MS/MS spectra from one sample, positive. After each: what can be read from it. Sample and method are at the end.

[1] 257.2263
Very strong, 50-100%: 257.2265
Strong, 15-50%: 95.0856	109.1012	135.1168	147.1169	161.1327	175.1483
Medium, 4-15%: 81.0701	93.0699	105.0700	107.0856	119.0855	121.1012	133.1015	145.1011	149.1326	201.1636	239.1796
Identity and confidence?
Composition C19H29+; not identified further. RT 5.1 min.
Assigned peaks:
81.0701: C6H9+ (loss of C13H20)
93.0699: C7H9+ (loss of C12H20)
95.0856: C7H11+ (loss of C12H18)
105.0700: C8H9+ (loss of C11H20)
107.0856: C8H11+ (loss of C11H18)
109.1012: C8H13+ (loss of C11H16)
119.0855: C9H11+ (loss of C10H18)
121.1012: C9H13+ (loss of C10H16)
133.1015: C10H13+ (loss of C9H16)
135.1168: C10H15+ (loss of C9H14)
145.1011: C11H13+ (loss of C8H16)
147.1169: C11H15+ (loss of C8H14)
149.1326: C11H17+ (loss of C8H12)
161.1327: C12H17+ (loss of C7H12)
175.1483: C13H19+ (loss of C6H10)
201.1636: C15H21+ (loss of C4H8)
257.2265: C19H29+ (precursor)
Candidates, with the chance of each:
Androstane-3,17-diol, CC12CCC3C(CCC4CC(O)CCC43C)C1CCC2O as [M+H-2H2O]+ (8%)
CC12CCCC1C1CC=C3CC(O)CCC3(C)C1CC2 as [M+H-H2O]+ (8%)
CC12CCCC=C1CCC1C2CCC2(C)C(O)CCC12 as [M+H-H2O]+ (8%)
none of these (76%)

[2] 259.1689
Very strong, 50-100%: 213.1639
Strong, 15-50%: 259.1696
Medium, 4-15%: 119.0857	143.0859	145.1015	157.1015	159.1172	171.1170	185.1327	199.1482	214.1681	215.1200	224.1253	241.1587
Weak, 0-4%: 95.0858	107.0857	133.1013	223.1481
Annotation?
Composition C17H23O2+; not identified further. RT 5.4 min.
Assigned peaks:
119.0857: C9H11+ (loss of C8H12O2)
143.0859: C11H11+ (loss of C6H12O2)
145.1015: C11H13+ (loss of C6H10O2)
157.1015: C12H13+ (loss of C5H10O2)
159.1172: C12H15+ (loss of C5H8O2)
171.1170: C13H15+ (loss of C4H8O2)
185.1327: C14H17+ (loss of C3H6O2)
199.1482: C15H19+ (loss of C2H4O2)
213.1639: C16H21+ (loss of CH2O2)
241.1587: C17H21O+ (loss of H2O)
259.1696: C17H23O2+ (precursor)
Candidates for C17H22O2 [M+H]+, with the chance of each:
C=C1CCC2C(OC(=O)C23CC3C)C2C(=C)CCC12 (10%)
none of these (90%)

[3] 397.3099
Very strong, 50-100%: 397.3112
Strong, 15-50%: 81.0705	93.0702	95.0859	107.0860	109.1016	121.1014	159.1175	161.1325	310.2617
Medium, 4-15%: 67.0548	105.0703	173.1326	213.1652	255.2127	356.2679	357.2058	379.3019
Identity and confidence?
Composition C27H41O2+; not identified further. RT 5.4 min.
Assigned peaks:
67.0548: C5H7+
81.0705: C6H9+
93.0702: C7H9+
95.0859: C7H11+
105.0703: C8H9+
107.0860: C8H11+
109.1016: C8H13+
121.1014: C9H13+
159.1175: C12H15+
161.1325: C12H17+
173.1326: C13H17+
397.3112: C27H41O2+ (precursor)
Candidates, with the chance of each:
3beta,7alpha-Dihydroxy-5-cholestenoate, CC(CCCC(C)C1CCC2C3C(O)C=C4CC(O)CCC4(C)C3CCC12C)C(=O)O as [M+H-2H2O]+ (22%)
CC(CCCC(C)C1CCC2C3C=CC4=CC(O)CCC4(C)C3CCC12C)C(=O)O as [M+H-H2O]+ (4%)
3beta,4beta-dihydroxycholest-5-en-26-oate, CC(CCCC(C)C1CCC2C3CC=C4C(O)C(O)CCC4(C)C3CCC12C)C(=O)O as [M+H-2H2O]+ (4%)
none of these (70%)

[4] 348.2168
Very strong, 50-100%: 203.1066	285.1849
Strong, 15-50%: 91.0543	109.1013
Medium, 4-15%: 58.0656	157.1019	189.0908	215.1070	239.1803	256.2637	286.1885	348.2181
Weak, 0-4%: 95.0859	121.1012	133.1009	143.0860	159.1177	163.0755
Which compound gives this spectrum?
C20H30NO4+; most likely C20H26O4 as [M+NH4]+. No structure assigned. Likely class: Prenol lipids. RT 5.2 min.
Assigned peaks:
91.0543: C7H7+
109.1013: C8H13+
157.1019: C12H13+ (loss of C8H17NO4)
189.0908: C12H13O2+ (loss of C8H17NO2)
203.1066: C13H15O2+ (loss of C7H15NO2)
215.1070: C14H15O2+ (loss of C6H15NO2)
239.1803: C18H23+ (loss of C2H7NO4)
285.1849: C19H25O2+ (loss of CH5NO2)
348.2181: C20H30NO4+ (precursor)
Candidates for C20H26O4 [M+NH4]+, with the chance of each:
CC(C(=O)O)c1ccc2c(c1)CCC1C(C)(C(=O)O)CCCC21C (36%)
none of these (64%)

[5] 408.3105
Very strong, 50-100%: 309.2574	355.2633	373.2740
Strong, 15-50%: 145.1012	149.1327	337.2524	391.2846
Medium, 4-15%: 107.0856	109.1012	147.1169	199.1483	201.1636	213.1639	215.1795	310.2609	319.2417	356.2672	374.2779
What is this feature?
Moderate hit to 12-Ketolithocholic acid, CC(CCC(=O)O)C1CCC2C3CCC4CC(O)CCC4(C)C3CC(=O)C12C; C24H38O4 as [M+NH4]+. The formula is firmer than the structure. RT 5.4 min.
Assigned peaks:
107.0856: C8H11+
109.1012: C8H13+
145.1012: C11H13+
147.1169: C11H15+
149.1327: C11H17+
199.1483: C15H19+
201.1636: C15H21+
213.1639: C16H21+ (loss of C8H21NO4)
215.1795: C16H23+ (loss of C8H19NO4)
309.2574: C23H33+ (loss of CH9NO4)
337.2524: C24H33O+ (loss of H9NO3)
355.2633: C24H35O2+ (loss of 2 H2O + NH3)
373.2740: C24H37O3+ (loss of H2O + NH3)
391.2846: C24H39O4+ (loss of NH3)

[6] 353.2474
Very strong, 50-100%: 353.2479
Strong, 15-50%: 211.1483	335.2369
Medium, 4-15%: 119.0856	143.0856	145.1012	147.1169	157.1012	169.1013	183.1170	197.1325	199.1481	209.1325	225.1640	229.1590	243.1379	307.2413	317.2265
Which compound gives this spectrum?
Composition C24H33O2+; not identified further. Likely class: Steroids and steroid derivatives. RT 5.5 min.
Assigned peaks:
119.0856: C9H11+
143.0856: C11H11+
145.1012: C11H13+
147.1169: C11H15+
157.1012: C12H13+ (loss of C12H20O2)
169.1013: C13H13+ (loss of C11H20O2)
183.1170: C14H15+ (loss of C10H18O2)
197.1325: C15H17+ (loss of C9H16O2)
199.1481: C15H19+ (loss of C9H14O2)
209.1325: C16H17+ (loss of C8H16O2)
211.1483: C16H19+ (loss of C8H14O2)
225.1640: C17H21+ (loss of C7H12O2)
229.1590: C16H21O+ (loss of C8H12O)
243.1379: C16H19O2+ (loss of C8H14)
307.2413: C23H31+ (loss of CH2O2)
317.2265: C24H29+ (loss of 2 H2O)
335.2369: C24H31O+ (loss of H2O)
353.2479: C24H33O2+ (precursor)

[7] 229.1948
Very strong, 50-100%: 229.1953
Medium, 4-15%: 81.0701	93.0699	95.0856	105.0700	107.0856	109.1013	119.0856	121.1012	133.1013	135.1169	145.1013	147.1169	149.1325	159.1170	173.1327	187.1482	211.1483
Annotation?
Composition C17H25+; not identified further. RT 5.1 min.
Assigned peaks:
81.0701: C6H9+ (loss of C11H16)
93.0699: C7H9+ (loss of C10H16)
95.0856: C7H11+ (loss of C10H14)
105.0700: C8H9+ (loss of C9H16)
107.0856: C8H11+ (loss of C9H14)
109.1013: C8H13+ (loss of C9H12)
119.0856: C9H11+ (loss of C8H14)
121.1012: C9H13+ (loss of C8H12)
133.1013: C10H13+ (loss of C7H12)
135.1169: C10H15+ (loss of C7H10)
145.1013: C11H13+ (loss of C6H12)
147.1169: C11H15+ (loss of C6H10)
149.1325: C11H17+ (loss of C6H8)
159.1170: C12H15+ (loss of C5H10)
173.1327: C13H17+ (loss of C4H8)
187.1482: C14H19+ (loss of C3H6)
229.1953: C17H25+ (precursor)

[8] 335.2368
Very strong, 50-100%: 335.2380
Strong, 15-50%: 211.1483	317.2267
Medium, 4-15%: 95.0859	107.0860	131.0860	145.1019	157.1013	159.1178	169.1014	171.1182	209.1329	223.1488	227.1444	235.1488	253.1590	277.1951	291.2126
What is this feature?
Composition C24H31O+; not identified further. Possibly an in-source product of scan 6. RT 5.5 min.
Assigned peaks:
95.0859: C7H11+
107.0860: C8H11+
131.0860: C10H11+
145.1019: C11H13+ (loss of C13H18O)
157.1013: C12H13+ (loss of C12H18O)
159.1178: C12H15+ (loss of C12H16O)
169.1014: C13H13+ (loss of C11H18O)
209.1329: C16H17+ (loss of C8H14O)
211.1483: C16H19+ (loss of C8H12O)
223.1488: C17H19+ (loss of C7H12O)
235.1488: C18H19+ (loss of C6H12O)
253.1590: C18H21O+ (loss of C6H10)
277.1951: C21H25+ (loss of C3H6O)
317.2267: C24H29+ (loss of H2O)
335.2380: C24H31O+ (precursor)

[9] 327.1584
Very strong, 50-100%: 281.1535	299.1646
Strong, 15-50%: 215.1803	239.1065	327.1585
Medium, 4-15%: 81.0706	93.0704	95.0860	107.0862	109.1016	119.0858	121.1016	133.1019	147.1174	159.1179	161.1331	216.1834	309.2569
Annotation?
Ion formula probably C20H23O4+. RT 5.4 min.
Assigned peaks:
81.0706: C6H9+
93.0704: C7H9+
95.0860: C7H11+
107.0862: C8H11+
109.1016: C8H13+
119.0858: C9H11+
121.1016: C9H13+
133.1019: C10H13+ (loss of C10H10O4)
147.1174: C11H15+ (loss of C9H8O4)
159.1179: C12H15+ (loss of C8H8O4)
161.1331: C12H17+ (loss of C8H6O4)
239.1065: C16H15O2+ (loss of C4H8O2)
281.1535: C19H21O2+ (loss of CH2O2)
299.1646: C19H23O3+ (loss of CO)
327.1585: C20H23O4+ (precursor)

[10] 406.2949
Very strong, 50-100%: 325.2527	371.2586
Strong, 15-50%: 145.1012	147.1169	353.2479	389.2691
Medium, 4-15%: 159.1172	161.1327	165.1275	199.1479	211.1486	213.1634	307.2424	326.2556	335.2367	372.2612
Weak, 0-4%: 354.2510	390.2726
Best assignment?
Composition C24H40NO4+; not identified further. RT 5.5 min.
Assigned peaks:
145.1012: C11H13+
147.1169: C11H15+
159.1172: C12H15+
161.1327: C12H17+
165.1275: C11H17O+
199.1479: C15H19+
211.1486: C16H19+ (loss of C8H21NO4)
213.1634: C16H21+ (loss of C8H19NO4)
307.2424: C23H31+ (loss of CH9NO4)
325.2527: C23H33O+ (loss of CH7NO3)
335.2367: C24H31O+ (loss of H9NO3)
353.2479: C24H33O2+ (loss of 2 H2O + NH3)
371.2586: C24H35O3+ (loss of H2O + NH3)
389.2691: C24H37O4+ (loss of NH3)

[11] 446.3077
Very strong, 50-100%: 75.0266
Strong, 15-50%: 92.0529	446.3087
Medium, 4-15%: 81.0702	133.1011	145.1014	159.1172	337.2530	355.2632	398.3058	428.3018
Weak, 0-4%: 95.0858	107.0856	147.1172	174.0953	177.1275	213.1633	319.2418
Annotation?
Ion formula probably C27H44NO2S+. RT 5.5 min.
Assigned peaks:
75.0266: C3H7S+
81.0702: C6H9+
92.0529: C3H10NS+
133.1011: C10H13+
145.1014: C11H13+
159.1172: C12H15+
337.2530: C24H33O+ (loss of C3H11NOS)
355.2632: C24H35O2+ (loss of C3H9NS)
398.3058: C26H40NO2+ (loss of CH4S)
446.3087: C27H44NO2S+ (precursor)
Candidates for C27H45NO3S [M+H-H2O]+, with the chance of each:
CSCCNC(=O)CCC(C)C1CCC2C3C(=O)CC4CC(O)CCC4(C)C3CCC12C (in silico) (14%)
none of these (86%)

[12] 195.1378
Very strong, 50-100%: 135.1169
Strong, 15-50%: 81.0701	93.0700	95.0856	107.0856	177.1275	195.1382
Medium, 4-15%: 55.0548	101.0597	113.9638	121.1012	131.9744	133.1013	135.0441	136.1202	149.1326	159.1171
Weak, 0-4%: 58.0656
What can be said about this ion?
Composition C12H19O2+; not identified further. RT 5.1 min.
Assigned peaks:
55.0548: C4H7+ (loss of C8H12O2)
81.0701: C6H9+ (loss of C6H10O2)
93.0700: C7H9+ (loss of C5H10O2)
95.0856: C7H11+ (loss of C5H8O2)
101.0597: C5H9O2+ (loss of C7H10)
107.0856: C8H11+ (loss of C4H8O2)
121.1012: C9H13+ (loss of C3H6O2)
133.1013: C10H13+ (loss of C2H6O2)
135.1169: C10H15+ (loss of C2H4O2)
149.1326: C11H17+ (loss of CH2O2)
159.1171: C12H15+ (loss of 2 H2O)
177.1275: C12H17O+ (loss of H2O)
195.1382: C12H19O2+ (precursor)

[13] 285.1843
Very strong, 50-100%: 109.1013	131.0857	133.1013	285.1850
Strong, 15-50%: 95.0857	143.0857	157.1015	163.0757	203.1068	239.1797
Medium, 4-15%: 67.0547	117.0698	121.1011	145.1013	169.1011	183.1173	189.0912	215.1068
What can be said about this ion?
Composition C19H25O2+; not identified further. RT 5.2 min.
Assigned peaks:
67.0547: C5H7+
95.0857: C7H11+ (loss of C12H14O2)
109.1013: C8H13+ (loss of C11H12O2)
117.0698: C9H9+ (loss of C10H16O2)
121.1011: C9H13+ (loss of C10H12O2)
131.0857: C10H11+ (loss of C9H14O2)
133.1013: C10H13+ (loss of C9H12O2)
143.0857: C11H11+ (loss of C8H14O2)
145.1013: C11H13+ (loss of C8H12O2)
157.1015: C12H13+ (loss of C7H12O2)
163.0757: C10H11O2+ (loss of C9H14)
169.1011: C13H13+ (loss of C6H12O2)
183.1173: C14H15+ (loss of C5H10O2)
189.0912: C12H13O2+ (loss of C7H12)
203.1068: C13H15O2+ (loss of C6H10)
215.1068: C14H15O2+ (loss of C5H10)
239.1797: C18H23+ (loss of CH2O2)
285.1850: C19H25O2+ (precursor)

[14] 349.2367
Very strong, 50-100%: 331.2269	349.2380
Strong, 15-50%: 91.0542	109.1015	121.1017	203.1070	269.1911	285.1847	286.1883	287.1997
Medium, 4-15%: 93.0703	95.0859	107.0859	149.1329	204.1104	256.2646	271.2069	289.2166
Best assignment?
C21H33O4+; most likely C21H32O4 as [M+H]+. No structure assigned. RT 5.2 min.
Assigned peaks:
91.0542: C7H7+
93.0703: C7H9+
95.0859: C7H11+
107.0859: C8H11+
109.1015: C8H13+
121.1017: C9H13+
149.1329: C11H17+
203.1070: C13H15O2+ (loss of C8H18O2)
269.1911: C19H25O+ (loss of C2H8O3)
271.2069: C19H27O+ (loss of C2H6O3)
285.1847: C19H25O2+ (loss of C2H8O2)
287.1997: C19H27O2+ (loss of C2H6O2)
289.2166: C19H29O2+ (loss of C2H4O2)
331.2269: C21H31O3+ (loss of H2O)
349.2380: C21H33O4+ (precursor)
Candidates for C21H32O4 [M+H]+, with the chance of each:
Alfadolone, CC12CC(=O)C3C(CCC4CC(O)CCC43C)C1CCC2C(=O)CO (20%)
CC(=O)C1(O)CCC2C3CCC4CC(O)CCC4(C)C3C(=O)CC21C (10%)
OC12CCC3C4CCC5CC6(CCC5C4CCC31CCO2)OCCO6 (8%)
COC(=O)C1=C(C)C2CCC34CC(CCC3C2(C)CC1)C(O)(CO)C4 (6%)
CC12CCC(O)CC1CCC1C2C(=O)CC2(C)C1CCC21OCCO1 (5%)
none of these (51%)

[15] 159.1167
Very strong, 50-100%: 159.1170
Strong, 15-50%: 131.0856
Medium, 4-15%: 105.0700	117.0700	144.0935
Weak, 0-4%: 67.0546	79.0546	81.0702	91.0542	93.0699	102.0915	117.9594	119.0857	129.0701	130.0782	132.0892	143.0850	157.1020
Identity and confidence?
Composition C12H15+; not identified further. RT 5.3 min.
Assigned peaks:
67.0546: C5H7+ (loss of C7H8)
79.0546: C6H7+ (loss of C6H8)
81.0702: C6H9+ (loss of C6H6)
91.0542: C7H7+ (loss of C5H8)
93.0699: C7H9+ (loss of C5H6)
105.0700: C8H9+ (loss of C4H6)
117.0700: C9H9+ (loss of C3H6)
119.0857: C9H11+ (loss of C3H4)
129.0701: C10H9+ (loss of C2H6)
131.0856: C10H11+ (loss of C2H4)
143.0850: C11H11+ (loss of CH4)
144.0935: C11H12+•
159.1170: C12H15+ (precursor)

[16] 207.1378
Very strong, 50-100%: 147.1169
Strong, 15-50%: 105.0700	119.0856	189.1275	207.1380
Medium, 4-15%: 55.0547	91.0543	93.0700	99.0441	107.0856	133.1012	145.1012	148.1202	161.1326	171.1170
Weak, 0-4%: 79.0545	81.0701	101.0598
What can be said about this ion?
Composition C13H19O2+; not identified further. RT 5.1 min.
Assigned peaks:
55.0547: C4H7+ (loss of C9H12O2)
91.0543: C7H7+ (loss of C6H12O2)
93.0700: C7H9+ (loss of C6H10O2)
99.0441: C5H7O2+ (loss of C8H12)
105.0700: C8H9+ (loss of C5H10O2)
107.0856: C8H11+ (loss of C5H8O2)
119.0856: C9H11+ (loss of C4H8O2)
133.1012: C10H13+ (loss of C3H6O2)
145.1012: C11H13+ (loss of C2H6O2)
147.1169: C11H15+ (loss of C2H4O2)
161.1326: C12H17+ (loss of CH2O2)
171.1170: C13H15+ (loss of 2 H2O)
189.1275: C13H17O+ (loss of H2O)
207.1380: C13H19O2+ (precursor)

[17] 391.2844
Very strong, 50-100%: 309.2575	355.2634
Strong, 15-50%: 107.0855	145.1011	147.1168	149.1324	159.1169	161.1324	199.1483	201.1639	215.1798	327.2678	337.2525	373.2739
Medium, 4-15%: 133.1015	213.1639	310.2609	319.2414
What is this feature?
Putatively 12-Ketolithocholic acid (C24H38O4, [M+H]+): C(C)(CCC(=O)O)C1CCC2C3CCC4CC(O)CCC4(C)C3CC(=O)C12C. RT 5.5 min.
Assigned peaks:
107.0855: C8H11+
133.1015: C10H13+
145.1011: C11H13+
147.1168: C11H15+
149.1324: C11H17+
159.1169: C12H15+
161.1324: C12H17+
199.1483: C15H19+ (loss of C9H20O4)
201.1639: C15H21+ (loss of C9H18O4)
213.1639: C16H21+ (loss of C8H18O4)
215.1798: C16H23+ (loss of C8H16O4)
309.2575: C23H33+ (loss of CH6O4)
319.2414: C24H31+ (loss of H8O4)
327.2678: C23H35O+ (loss of CH2O2 + H2O)
337.2525: C24H33O+ (loss of 3 H2O)
355.2634: C24H35O2+ (loss of 2 H2O)
373.2739: C24H37O3+ (loss of H2O)

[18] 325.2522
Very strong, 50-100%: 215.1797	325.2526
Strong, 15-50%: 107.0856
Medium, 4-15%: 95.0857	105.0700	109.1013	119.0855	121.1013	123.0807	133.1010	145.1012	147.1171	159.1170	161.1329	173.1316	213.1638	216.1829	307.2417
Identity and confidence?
Composition C23H33O+; not identified further. RT 5.4 min.
Assigned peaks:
95.0857: C7H11+
105.0700: C8H9+
107.0856: C8H11+
109.1013: C8H13+
119.0855: C9H11+
121.1013: C9H13+
123.0807: C8H11O+
133.1010: C10H13+ (loss of C13H20O)
145.1012: C11H13+ (loss of C12H20O)
147.1171: C11H15+ (loss of C12H18O)
159.1170: C12H15+ (loss of C11H18O)
161.1329: C12H17+ (loss of C11H16O)
213.1638: C16H21+ (loss of C7H12O)
215.1797: C16H23+ (loss of C7H10O)
307.2417: C23H31+ (loss of H2O)
325.2526: C23H33O+ (precursor)

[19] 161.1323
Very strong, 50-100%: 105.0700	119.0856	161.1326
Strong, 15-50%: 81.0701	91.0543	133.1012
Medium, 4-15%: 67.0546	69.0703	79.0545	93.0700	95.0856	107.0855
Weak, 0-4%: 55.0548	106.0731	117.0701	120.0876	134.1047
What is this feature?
Composition C12H17+; not identified further. RT 5.1 min.
Assigned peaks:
55.0548: C4H7+ (loss of C8H10)
67.0546: C5H7+ (loss of C7H10)
69.0703: C5H9+ (loss of C7H8)
79.0545: C6H7+ (loss of C6H10)
81.0701: C6H9+ (loss of C6H8)
91.0543: C7H7+ (loss of C5H10)
93.0700: C7H9+ (loss of C5H8)
95.0856: C7H11+ (loss of C5H6)
105.0700: C8H9+ (loss of C4H8)
107.0855: C8H11+ (loss of C4H6)
119.0856: C9H11+ (loss of C3H6)
133.1012: C10H13+ (loss of C2H4)
161.1326: C12H17+ (precursor)

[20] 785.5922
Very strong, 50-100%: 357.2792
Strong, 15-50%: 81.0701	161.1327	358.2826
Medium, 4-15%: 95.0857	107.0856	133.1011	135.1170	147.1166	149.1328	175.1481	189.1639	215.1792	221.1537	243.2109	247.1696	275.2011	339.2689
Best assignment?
Composition C48H81O8+; not identified further. RT 5.1 min.
Assigned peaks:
81.0701: C6H9+
95.0857: C7H11+
107.0856: C8H11+
133.1011: C10H13+
135.1170: C10H15+
147.1166: C11H15+
149.1328: C11H17+
161.1327: C12H17+
175.1481: C13H19+
189.1639: C14H21+
215.1792: C16H23+
221.1537: C14H21O2+
243.2109: C18H27+
247.1696: C16H23O2+
275.2011: C18H27O2+
339.2689: C24H35O+
357.2792: C24H37O2+
Candidates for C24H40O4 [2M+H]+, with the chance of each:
Hyodeoxycholic acid, CC(CCC(=O)O)C1CCC2C3CC(O)C4CC(O)CCC4(C)C3CCC12C (30%)
ChenoDeoxyCholic acid, CC(CCC(=O)O)C1CCC2C3C(O)CC4CC(O)CCC4(C)C3CCC12C (12%)
CC(CCC(=O)O)C1CCC2C3CCC4CC(O)CCC4(C)C3C(O)CC12C (4%)
none of these (54%)

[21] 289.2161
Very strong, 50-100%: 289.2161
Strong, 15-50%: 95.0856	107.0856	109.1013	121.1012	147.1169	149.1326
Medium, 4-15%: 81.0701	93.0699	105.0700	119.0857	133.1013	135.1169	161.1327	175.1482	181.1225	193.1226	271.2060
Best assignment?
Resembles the [M+H-2H2O]+ spectrum of ChenoDeoxyCholic acid (CC(CCC(=O)O)C1CCC2C3C(O)CC4CC(O)CCC4(C)C3CCC12C, m/z 357.2788); the precursor differs by -C5H8. (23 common, 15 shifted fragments) That gives C19H29O2+. The formula is firmer than the structure. RT 5.1 min.
Assigned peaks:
81.0701: C6H9+
93.0699: C7H9+ (loss of C12H20O2)
95.0856: C7H11+ (loss of C12H18O2)
105.0700: C8H9+ (loss of C11H20O2)
107.0856: C8H11+ (loss of C11H18O2)
109.1013: C8H13+ (loss of C11H16O2)
119.0857: C9H11+ (loss of C10H18O2)
121.1012: C9H13+ (loss of C10H16O2)
133.1013: C10H13+ (loss of C9H16O2)
135.1169: C10H15+ (loss of C9H14O2)
147.1169: C11H15+ (loss of C8H14O2)
149.1326: C11H17+ (loss of C8H12O2)
161.1327: C12H17+ (loss of C7H12O2)
175.1482: C13H19+ (loss of C6H10O2)
181.1225: C11H17O2+ (loss of C8H12)
193.1226: C12H17O2+ (loss of C7H12)
271.2060: C19H27O+ (loss of H2O)
289.2161: C19H29O2+ (precursor)

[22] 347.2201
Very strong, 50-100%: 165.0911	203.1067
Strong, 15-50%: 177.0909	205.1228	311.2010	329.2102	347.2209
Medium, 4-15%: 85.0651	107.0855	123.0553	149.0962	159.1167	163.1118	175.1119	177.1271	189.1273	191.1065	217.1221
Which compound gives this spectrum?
Composition C21H31O4+; not identified further. RT 5.5 min.
Assigned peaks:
85.0651: C5H9O+
107.0855: C8H11+
149.0962: C10H13O+ (loss of C11H18O3)
159.1167: C12H15+ (loss of C9H16O4)
163.1118: C11H15O+ (loss of C10H16O3)
165.0911: C10H13O2+ (loss of C11H18O2)
175.1119: C12H15O+ (loss of C9H16O3)
177.0909: C11H13O2+ (loss of C10H18O2)
177.1271: C12H17O+ (loss of C9H14O3)
189.1273: C13H17O+ (loss of C8H14O3)
191.1065: C12H15O2+ (loss of C9H16O2)
203.1067: C13H15O2+ (loss of C8H16O2)
205.1228: C13H17O2+ (loss of C8H14O2)
217.1221: C14H17O2+ (loss of C7H14O2)
311.2010: C21H27O2+ (loss of 2 H2O)
329.2102: C21H29O3+ (loss of H2O)
347.2209: C21H31O4+ (precursor)

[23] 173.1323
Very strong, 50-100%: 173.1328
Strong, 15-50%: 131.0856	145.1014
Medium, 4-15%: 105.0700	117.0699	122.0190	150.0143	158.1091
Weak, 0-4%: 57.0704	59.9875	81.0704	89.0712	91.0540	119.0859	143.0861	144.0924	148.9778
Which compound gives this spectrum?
Composition C13H17+; not identified further. RT 5.4 min.
Assigned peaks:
81.0704: C6H9+ (loss of C7H8)
105.0700: C8H9+ (loss of C5H8)
117.0699: C9H9+ (loss of C4H8)
119.0859: C9H11+ (loss of C4H6)
131.0856: C10H11+ (loss of C3H6)
143.0861: C11H11+ (loss of C2H6)
145.1014: C11H13+ (loss of C2H4)
158.1091: C12H14+•
173.1328: C13H17+ (precursor)

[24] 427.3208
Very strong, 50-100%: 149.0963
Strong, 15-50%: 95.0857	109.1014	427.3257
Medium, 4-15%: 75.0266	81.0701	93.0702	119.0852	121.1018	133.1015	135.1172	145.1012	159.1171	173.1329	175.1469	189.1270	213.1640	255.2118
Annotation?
Composition C28H43O3+; not identified further. RT 5.5 min.
Assigned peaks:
81.0701: C6H9+
93.0702: C7H9+
95.0857: C7H11+
109.1014: C8H13+
119.0852: C9H11+
121.1018: C9H13+
133.1015: C10H13+
135.1172: C10H15+
145.1012: C11H13+
149.0963: C10H13O+
159.1171: C12H15+
173.1329: C13H17+
189.1270: C13H17O+
213.1640: C16H21+
255.2118: C19H27+ (loss of C9H16O3)
427.3257: C28H43O3+ (precursor)

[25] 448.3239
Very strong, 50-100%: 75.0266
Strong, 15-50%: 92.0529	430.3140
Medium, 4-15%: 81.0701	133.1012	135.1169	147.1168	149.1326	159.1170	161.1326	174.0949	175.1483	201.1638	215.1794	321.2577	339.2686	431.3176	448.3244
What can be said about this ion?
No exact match. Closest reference: Met-CDCA, CSCCC(NC(=O)CCC(C)C1CCC2C3C(O)CC4CC(O)CCC4(C)C3CCC12C)C(=O)O ([M+H-H2O]+ 506.3299), shifted by -58.0055 (-C2H2O2). 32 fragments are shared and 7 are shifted. Ion formula C27H46NO2S+. Treat the relationship as a lead only. RT 5.3 min.
Assigned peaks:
75.0266: C3H7S+
81.0701: C6H9+
92.0529: C3H10NS+
133.1012: C10H13+
135.1169: C10H15+
147.1168: C11H15+
149.1326: C11H17+
159.1170: C12H15+
161.1326: C12H17+
174.0949: C8H16NOS+
175.1483: C13H19+
201.1638: C15H21+
215.1794: C16H23+
321.2577: C24H33+ (loss of C3H13NO2S)
339.2686: C24H35O+ (loss of C3H11NOS)
430.3140: C27H44NOS+ (loss of H2O)
448.3244: C27H46NO2S+ (precursor)

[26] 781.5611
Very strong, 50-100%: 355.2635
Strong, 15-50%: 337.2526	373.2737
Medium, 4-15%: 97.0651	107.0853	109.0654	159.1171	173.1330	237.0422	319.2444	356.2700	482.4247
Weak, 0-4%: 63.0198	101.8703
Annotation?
Composition C48H77O8+; not identified further. Likely class: Steroids and steroid derivatives. RT 5.3 min.
Assigned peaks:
97.0651: C6H9O+
107.0853: C8H11+
109.0654: C7H9O+
159.1171: C12H15+
173.1330: C13H17+
337.2526: C24H33O+
355.2635: C24H35O2+
356.2700: C24H36O2+•
373.2737: C24H37O3+

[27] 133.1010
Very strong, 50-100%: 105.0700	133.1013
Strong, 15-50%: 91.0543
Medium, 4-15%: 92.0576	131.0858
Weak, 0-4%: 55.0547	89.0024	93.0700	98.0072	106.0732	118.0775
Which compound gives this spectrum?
Composition C10H13+; not identified further. RT 5.2 min.
Assigned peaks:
91.0543: C7H7+ (loss of C3H6)
105.0700: C8H9+ (loss of C2H4)
133.1013: C10H13+ (precursor)

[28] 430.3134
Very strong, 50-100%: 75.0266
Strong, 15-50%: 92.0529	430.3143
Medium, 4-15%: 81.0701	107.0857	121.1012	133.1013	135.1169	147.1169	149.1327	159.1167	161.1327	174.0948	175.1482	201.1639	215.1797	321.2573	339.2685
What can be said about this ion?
Ion formula probably C27H44NOS+. RT 5.3 min.
Assigned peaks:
75.0266: C3H7S+
81.0701: C6H9+
92.0529: C3H10NS+
107.0857: C8H11+
121.1012: C9H13+
133.1013: C10H13+
135.1169: C10H15+
147.1169: C11H15+
149.1327: C11H17+
159.1167: C12H15+
161.1327: C12H17+
174.0948: C8H16NOS+
175.1482: C13H19+
201.1639: C15H21+
215.1797: C16H23+
321.2573: C24H33+ (loss of C3H11NOS)
339.2685: C24H35O+ (loss of C3H9NS)
430.3143: C27H44NOS+ (precursor)

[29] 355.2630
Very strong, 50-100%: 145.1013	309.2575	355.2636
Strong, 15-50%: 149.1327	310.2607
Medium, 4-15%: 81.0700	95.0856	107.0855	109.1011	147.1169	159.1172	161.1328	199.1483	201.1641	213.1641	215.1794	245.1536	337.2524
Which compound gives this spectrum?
Composition C24H35O2+; not identified further. Likely class: Steroids and steroid derivatives. Possibly formed in the source. RT 5.4 min.
Assigned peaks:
81.0700: C6H9+
95.0856: C7H11+
107.0855: C8H11+
109.1011: C8H13+
145.1013: C11H13+
147.1169: C11H15+
149.1327: C11H17+
159.1172: C12H15+ (loss of C12H20O2)
161.1328: C12H17+ (loss of C12H18O2)
199.1483: C15H19+ (loss of C9H16O2)
201.1641: C15H21+ (loss of C9H14O2)
213.1641: C16H21+ (loss of C8H14O2)
215.1794: C16H23+ (loss of C8H12O2)
245.1536: C16H21O2+ (loss of C8H14)
309.2575: C23H33+ (loss of CH2O2)
337.2524: C24H33O+ (loss of H2O)
355.2636: C24H35O2+ (precursor)

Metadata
Source: Rattus norvegicus
Instrument: Q Exactive
Preparation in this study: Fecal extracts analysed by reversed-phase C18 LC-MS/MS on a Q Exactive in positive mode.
Treatment: prebiotic diet
Setting: normal light-dark cycle
Material: feces
Study: ONR Primary - Rat - fecal
